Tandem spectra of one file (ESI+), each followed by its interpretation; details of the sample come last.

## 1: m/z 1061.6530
[483.2479, 100]
[542.3215, 89]
[104.1068, 55] <C5H14NO+>
[146.9818, 2]
Assignment: Ion formula C52H100N2NaO14P2+; adduct and structure open. Class: Glycerophospholipids. Retention 6.8 min.

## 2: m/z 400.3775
[311.2944, 100] <C20H39O2+ loss of C4H11NO>
[400.3783, 57] <C24H50NO3+ precursor>
Assignment: Ion formula C24H50NO3+; adduct and structure open. Retention 10.8 min.

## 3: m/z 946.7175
[264.2684, 100] <C18H34N+>
[282.2787, 14] <C18H36NO+>
[604.6036, 10] <C40H78NO2+>
[252.2673, 6]
[586.5880, 4]
[184.0726, 3]
[146.9817, 3]
[660.8278, 3]
[381.0108, 2]
[281.0228, 2]
[648.2445, 2]
[685.0769, 2]
[195.0599, 2]
[164.1739, 2]
[489.3724, 2]
[338.3460, 2]
[337.2696, 2]
[789.5875, 2]
[603.4606, 2]
[300.2898, 2]
Assignment: C52H100NO13+; most likely C52H99NO13 as [M+H]+. No structure assigned. Retention 23.0 min.

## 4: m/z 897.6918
[897.6944, 100] <C57H94NaO6+ precursor>
[619.4694, 20]
[617.4547, 14]
[597.4877, 13] <C39H65O4+>
[595.4727, 8] <C39H63O4+>
[621.4865, 4]
[599.5041, 3] <C39H67O4+>
[121.1012, 2] <C9H13+>
[95.0853, 2] <C7H11+>
[301.2140, 2] <C18H30NaO2+>
[109.1012, 1] <C8H13+>
[263.2369, 1] <C18H31O+>
[93.0696, 1] <C7H9+>
[337.2743, 1] <C21H37O3+>
[135.1169, 1] <C10H15+>
[161.1323, 1]
[163.1487, 1]
[107.0854, 1]
[123.1166, 1]
[119.0854, 1]
[261.2222, 1]
[133.1012, 1]
Assignment: C57H94NaO6+; most likely C57H94O6 as [M+Na]+. No structure assigned. Retention 26.0 min.

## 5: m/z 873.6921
[873.6935, 100] <C55H94NaO6+ precursor>
[593.4540, 15]
[571.4725, 11] <C37H63O4+>
[619.4694, 9]
[595.4695, 8]
[573.4875, 6] <C37H65O4+>
[597.4875, 6] <C39H65O4+>
[621.4855, 4]
[599.5024, 3]
[594.4581, 1]
[263.2371, 1] <C18H31O+>
[95.0852, 1] <C7H11+>
[121.1010, 1] <C9H13+>
[572.4744, 1]
[135.1167, 1] <C10H15+>
[109.1011, 1] <C8H13+>
[620.4730, 1]
[574.4896, 1]
[301.2139, 1] <C18H30NaO2+>
[596.4716, 1]
[303.2293, 1] <C18H32NaO2+>
[237.2209, 1] <C16H29O+>
Assignment: C55H94NaO6+; most likely C55H94O6 as [M+Na]+. No structure assigned. Retention 26.3 min.

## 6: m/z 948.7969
[931.7742, 100] <C61H103O6+ loss of NH3>
[651.5135, 45]
[649.5095, 40]
[601.5249, 39]
[599.5116, 16]
[913.7277, 7]
[931.1029, 7]
[603.5204, 5]
[602.4941, 5] <C41H64NO2+>
[313.2614, 4]
[653.5196, 4]
[626.5225, 3]
[339.2740, 3]
[625.5436, 3]
[627.5140, 3]
[337.2875, 3]
[369.2527, 2]
Assignment: Ion formula C61H106NO6+; adduct and structure open. Retention 27.0 min.

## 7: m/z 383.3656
[383.3669, 100] <C28H47+ precursor>
[147.1168, 18] <C11H15+>
[161.1324, 15] <C12H17+>
[135.1168, 12] <C10H15+>
[109.1010, 9] <C8H13+>
[243.2106, 8] <C18H27+ loss of C10H20>
[149.1325, 8] <C11H17+>
[175.1480, 8] <C13H19+>
[203.1794, 6] <C15H23+ loss of C13H24>
[215.1792, 6] <C16H23+ loss of C12H24>
[95.0852, 6] <C7H11+>
[273.2576, 6] <C20H33+ loss of C8H14>
[189.1639, 6] <C14H21+ loss of C14H26>
[257.2263, 5] <C19H29+ loss of C9H18>
[123.1168, 5] <C9H15+>
[301.2889, 5] <C22H37+ loss of C6H10>
[163.1481, 4] <C12H19+>
[121.1011, 4] <C9H13+>
[229.1950, 4] <C17H25+ loss of C11H22>
[247.2423, 4] <C18H31+ loss of C10H16>
[201.1640, 4] <C15H21+ loss of C13H26>
[287.2735, 3] <C21H35+ loss of C7H12>
Assignment: Ion formula C28H47+; adduct and structure open. Retention 28.6 min.
Candidates, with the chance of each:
  Campesterol, CC(C)C(C)CCC(C)C1CCC2C3CC=C4CC(O)CCC4(C)C3CCC12C as [M+H-H2O]+ (0.26)
  6alpha-hydroxycampestanol, CC(C)C(C)CCC(C)C1CCC2C3CC(O)C4CC(O)CCC4(C)C3CCC12C as [M+H-2H2O]+ (0.04)
  not listed (0.70)

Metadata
Species: Homo sapiens
MS platform: LTQ Velos ETD
Method: LC-MS/MS lipidomics positive mode
Clinical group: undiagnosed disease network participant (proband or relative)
Material: blood plasma
Data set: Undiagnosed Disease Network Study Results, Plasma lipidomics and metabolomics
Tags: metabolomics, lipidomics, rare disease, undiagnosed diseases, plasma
